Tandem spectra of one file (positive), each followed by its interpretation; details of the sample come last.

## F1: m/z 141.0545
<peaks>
99.044 1000 "C5H7O2+ loss of C2H2O"
98.984 420
85.029 101 "C4H5O2+ loss of C3H4O"
113.964 89
133.017 81
131.974 73
116.972 70
113.060 68 "C6H9O2+ loss of CO"
90.948 58
72.937 55
141.054 55 "C7H9O3+ precursor"
117.966 42
82.989 35
135.957 33
112.967 31
115.007 31
118.968 29
85.065 29
95.049 28
122.984 26
130.977 25
71.049 25
108.958 24
71.941 23
116.995 18
71.002 16
95.085 15
123.044 15
81.034 11
113.023 11
</peaks>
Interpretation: The ion is C7H9O3+. Possibly formed in the source. (p = 0.95). RT = 5.5 min

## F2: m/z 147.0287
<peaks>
129.018 1000 "C5H5O4+ loss of H2O"
87.008 348 "C3H3O3+ loss of C2H4O2"
123.964 108
119.049 61
91.054 44
111.008 16
105.018 15
124.015 13
119.085 12
84.045 12
</peaks>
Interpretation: The ion is C5H7O5+. Possibly formed in the source. (p = 1.00). RT = 5.3 min

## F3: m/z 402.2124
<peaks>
202.107 1000 "C9H16NO4+"
402.212 558 "C19H32NO8+ precursor"
145.050 443 "C6H9O4+"
123.117 289 "C9H15+"
81.070 159 "C6H9+"
84.081 123 "C5H10N+"
102.091 91 "C5H12NO+"
99.044 66 "C5H7O2+"
228.123 49 "C11H18NO4+"
101.023 45 "C4H5O3+"
162.076 40 "C6H12NO4+"
95.086 26
122.096 25
151.039 18
70.065 18
284.186 17
86.096 15
240.160 14
302.159 14
72.081 13
240.059 12
85.065 12
79.054 10
</peaks>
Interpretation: Ion C19H32NO8+, likely [M+H]+ of C19H31NO8; structure open. Likely class: Carboxylic acids and derivatives. (p = 0.97). RT = 7.6 min.
Ranked candidates for C19H31NO8 [M+H]+: CC1(C)CC(OC(=O)CCC(=O)O)CC(C)(C)N1CCOC(=O)CCC(=O)O (in silico): 0.22; none of these: 0.78

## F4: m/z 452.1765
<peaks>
141.055 1000 "C7H9O3+"
109.028 699 "C6H5O2+"
73.029 680 "C3H5O2+"
97.028 632 "C5H5O2+"
115.039 488 "C5H7O3+"
452.182 464
85.029 398 "C4H5O2+"
136.062 246
145.050 174 "C6H9O4+"
127.039 167 "C6H7O3+"
237.075 138 "C12H13O5+"
447.346 110
177.055 91 "C10H9O3+"
70.066 85
267.087 75
133.049 74 "C5H9O4+"
207.065 73 "C11H11O4+"
150.076 42 "C5H12NO4+"
153.055 41 "C8H9O3+"
144.066 40
165.055 37
81.034 34
219.066 34
319.138 30
320.139 29
180.086 28
385.089 23
133.028 23
84.045 22
158.923 21
106.103 20
86.097 18
110.072 17
</peaks>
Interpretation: The ion is C18H30NO12+. (p = 1.00). RT = 7.4 min

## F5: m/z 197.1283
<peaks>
109.028 1000 "C6H5O2+ loss of C4H12N2"
180.102 750 "C10H14NO2+ loss of NH3"
72.081 193 "C4H10N+"
197.129 135 "C10H17N2O2+ precursor"
138.055 82 "C7H8NO2+ loss of C3H9N"
179.107 23
83.049 18
133.102 15
107.085 15
126.055 13
98.060 11
</peaks>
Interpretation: The ion is C10H17N2O2+. Likely class: Furans. (p = 1.00). RT = 5.6 min

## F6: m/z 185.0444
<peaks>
121.028 1000 "C7H5O2+ loss of CH2O2 + H2O"
185.044 919 "C8H9O5+ precursor"
97.028 757 "C5H5O2+ loss of C3H4O3"
125.023 669 "C6H5O3+ loss of C2H4O2"
113.964 606
151.977 579
131.974 445
167.034 425 "C8H7O4+ loss of H2O"
111.044 417 "C6H7O2+ loss of C2H2O3"
81.034 320 "C5H5O+"
83.049 301 "C5H7O+"
139.039 228 "C7H7O3+ loss of CH2O2"
109.028 224 "C6H5O2+ loss of C2H4O3"
90.948 215
137.023 203 "C7H5O3+ loss of CH4O2"
133.966 188
95.049 174 "C6H7O+ loss of C2H2O4"
127.039 157 "C6H7O3+ loss of C2H2O2"
141.018 148 "C6H5O4+ loss of C2H4O"
72.937 138
108.958 118
93.034 115 "C6H5O+ loss of C2H4O4"
85.029 109 "C4H5O2+"
128.951 109
146.961 108
155.034 58 "C7H7O4+ loss of CH2O"
149.023 49 "C8H5O3+ loss of 2 H2O"
174.994 48
79.018 35
95.013 33
143.034 33
125.961 30
113.023 28
148.977 25
157.050 25
133.008 23
</peaks>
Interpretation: The ion is C8H9O5+. (p = 0.99). RT = 2.6 min

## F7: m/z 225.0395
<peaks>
225.040 1000 "C10H9O6+ precursor"
210.016 981 "C9H6O6+•"
183.065 155
123.044 145 "C7H7O2+"
155.070 99
95.049 94 "C6H7O+"
165.018 78 "C8H5O4+ loss of C2H4O2"
154.026 65
182.021 32
93.070 28
140.047 25
91.054 18
121.065 18
179.035 18
126.031 17
175.038 16
165.054 14
98.036 13
149.060 13
207.065 13
119.049 12
151.039 11
</peaks>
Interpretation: The ion is C10H9O6+. Likely class: Coumarins and derivatives. (p = 1.00). RT = 7.6 min

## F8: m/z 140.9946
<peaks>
98.984 1000 "H4O4P+ loss of C2H2O"
140.995 924 "C2H6O5P+ precursor"
82.989 88 "H4O3P+ loss of C2H2O2"
95.049 83
122.984 66 "C2H4O4P+ loss of H2O"
123.044 63
95.085 62
116.972 59
117.966 58
99.044 56
113.023 55
136.001 51
117.990 42
116.995 34
81.034 28
97.065 18
113.964 15
95.013 13
81.070 12
113.060 12
71.049 11
</peaks>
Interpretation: The ion is C2H6O5P+. Possibly formed in the source. (p = 0.97). RT = 6.1 min

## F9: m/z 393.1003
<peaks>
393.100 1000 "C13H22NaO12+ precursor"
231.048 618 "C7H12NaO7+"
203.053 250 "C6H12NaO6+"
213.037 249 "C7H10NaO6+"
185.042 11
</peaks>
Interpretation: Ion C13H22NaO12+, likely [M+Na]+ of C13H22O12; structure open. (p = 0.97). RT = 1.7 min

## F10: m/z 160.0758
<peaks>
160.076 1000 "C10H10NO+ precursor"
132.081 157 "C9H10N+ loss of CO"
113.964 122
131.974 87
115.054 85 "C9H7+ loss of CH3NO"
118.065 61 "C8H8N+ loss of C2H2O"
117.057 58 "C8H7N+•"
72.937 40
90.948 36
105.070 24 "C8H9+ loss of C2HNO"
133.065 23 "C9H9O+ loss of HCN"
142.065 22 "C10H8N+ loss of H2O"
142.086 19
108.958 16
125.961 16
143.073 14
111.002 14
147.963 13
114.092 13
97.028 13
114.007 11
130.065 11 "C9H8N+ loss of CH2O"
98.012 11
120.007 10
129.953 9
149.982 9
131.073 8
107.950 8
114.037 8
98.975 8
91.005 7
125.023 7
</peaks>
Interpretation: The ion is C10H10NO+. (p = 0.98). RT = 2.6 min

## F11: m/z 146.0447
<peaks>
100.039 1000 "C4H6NO2+ loss of CH2O2"
146.045 216 "C5H8NO4+ precursor"
82.029 175 "C4H4NO+ loss of CH2O2 + H2O"
83.013 113 "C4H3O2+ loss of CH5NO2"
128.034 19
75.044 11
</peaks>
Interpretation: The ion is C5H8NO4+. (p = 1.00). RT = 2.4 min

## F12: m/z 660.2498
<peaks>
177.055 1000 "C10H9O3+"
145.028 342 "C9H5O2+"
142.086 115 "C7H12NO2+"
117.033 61 "C8H5O+"
160.097 57 "C7H14NO3+"
125.060 52 "C7H9O2+"
321.097 48 "C16H17O7+"
339.108 29
149.060 19
447.347 16
85.029 15
79.054 14
81.034 13
89.039 12
98.060 12
195.065 11
</peaks>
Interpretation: Tentative composition C29H42NO16+. (p = 0.84). RT = 7.6 min

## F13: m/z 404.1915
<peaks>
142.086 1000 "C7H12NO2+"
83.049 734 "C5H7O+"
97.028 508 "C5H5O2+"
160.097 500 "C7H14NO3+"
125.060 459 "C7H9O2+"
227.092 293 "C11H15O5+"
84.081 222 "C5H10N+"
101.060 160 "C5H9O2+"
245.102 152 "C11H17O6+"
287.110 142
81.034 126 "C5H5O+"
79.054 118 "C6H7+"
98.060 107 "C5H8NO+"
109.029 89 "C6H5O2+"
404.192 85 "C18H30NO9+ precursor"
242.100 78
85.028 73 "C4H5O2+"
127.039 68 "C6H7O3+"
70.065 58 "C4H8N+"
386.181 56 "C18H28NO8+ loss of H2O"
124.075 54 "C7H10NO+"
224.091 47 "C11H14NO4+"
250.107 44
232.097 42
107.049 24
80.050 24
86.096 23
333.113 22
97.064 22
178.085 21
99.044 18
113.034 17
116.070 16
227.070 16
143.071 16
95.049 16
</peaks>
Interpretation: The ion is best explained as C18H30NO9+. RT = 7.5 min

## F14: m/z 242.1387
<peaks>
124.076 1000 "C7H10NO+"
142.086 951 "C7H12NO2+"
125.060 510 "C7H9O2+"
83.049 389 "C5H7O+"
80.050 379 "C5H6N+"
242.138 200 "C12H20NO4+ precursor"
79.054 192 "C6H7+"
81.070 185 "C6H9+"
224.128 152 "C12H18NO3+ loss of H2O"
98.060 129 "C5H8NO+"
107.049 77 "C7H7O+"
97.065 63 "C6H9O+"
96.081 49 "C6H10N+"
95.049 39
81.034 35
82.065 19
100.076 18
96.044 16
72.937 12
106.065 11
224.092 11
149.961 11
180.102 10
</peaks>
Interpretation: Ion C12H20NO4+, likely [M+H]+ of C12H19NO4; structure open. (p = 0.87). RT = 7.3 min

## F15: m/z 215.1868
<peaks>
142.123 1000 "C8H16NO+ loss of C2H7N3"
215.187 783 "C10H23N4O+ precursor"
141.139 346 "C8H17N2+ loss of C2H6N2O"
72.081 267 "C4H10N+"
176.938 187
184.145 186 "C9H18N3O+ loss of CH5N"
198.160 178 "C10H20N3O+ loss of NH3"
159.149 166 "C8H19N2O+ loss of C2H4N2"
129.102 128 "C6H13N2O+ loss of C4H10N2"
84.960 120
100.076 55 "C5H10NO+"
114.103 45 "C5H12N3+"
128.118 36
204.932 35
120.980 35
70.065 30
194.950 29
171.922 28
197.094 27
84.081 26
187.983 25
</peaks>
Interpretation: Ion C10H23N4O+, likely [M+H]+ of C10H22N4O; structure open. Likely class: Carboxylic acids and derivatives. (p = 0.94). RT = 6.1 min

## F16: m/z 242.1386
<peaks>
124.076 1000 "C7H10NO+"
142.086 951 "C7H12NO2+"
125.060 520 "C7H9O2+"
83.049 365 "C5H7O+"
80.050 346 "C5H6N+"
242.138 255 "C12H20NO4+ precursor"
81.070 185 "C6H9+"
79.054 179 "C6H7+"
224.129 141 "C12H18NO3+ loss of H2O"
200.983 135
213.942 123
98.060 122 "C5H8NO+"
149.961 79
218.994 73
172.952 72
191.972 70
107.049 68 "C7H7O+"
95.049 68 "C6H7O+"
145.966 63
96.081 58 "C6H10N+"
163.976 56
72.937 55
90.948 55
224.090 53
219.966 36
190.925 35
208.884 34
190.963 27
97.065 26
125.961 23
107.951 23
171.922 22
231.900 22
196.953 22
150.968 21
161.961 20
</peaks>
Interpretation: Ion C12H20NO4+, likely [M+H]+ of C12H19NO4; structure open. (p = 0.87). RT = 6.9 min

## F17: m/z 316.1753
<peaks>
84.081 1000 "C5H10N+"
102.091 236 "C5H12NO+"
316.176 122 "C15H26NO6+ precursor"
123.117 44 "C9H15+"
298.165 28
81.070 24
115.039 12
128.107 11
</peaks>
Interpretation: The ion is C15H26NO6+. (p = 0.98). RT = 7.3 min

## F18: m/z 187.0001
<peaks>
113.000 1000 "CH6O4P+ loss of C2H2O3"
98.984 814 "H4O4P+ loss of C3H4O3"
140.995 457 "C2H6O5P+ loss of CH2O2"
127.075 40
144.065 38
126.055 38
81.034 31
88.022 30
98.060 28
114.055 23
116.995 19
85.028 17
70.065 17
145.068 16
84.045 13
</peaks>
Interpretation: Ion C3H8O7P+, likely [M+H]+ of C3H7O7P; structure open. (p = 0.99). RT = 5.6 min.
Ranked candidates for C3H7O7P [M+H]+: 3-phosphoglyceric acid, O=C(O)C(O)COP(=O)(O)O: 0.24; 2-phosphoglyceric acid, O=C(O)C(CO)OP(=O)(O)O: 0.11; none of these: 0.65

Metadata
Species: Solanum lycopersicum
Mass spectrometer: Q Exactive
Extract: methanol-water (1:1)
Material: Seedling
Method: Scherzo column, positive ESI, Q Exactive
Time: 3 days post planting
Study: Tomato Endophyte Positive Mode
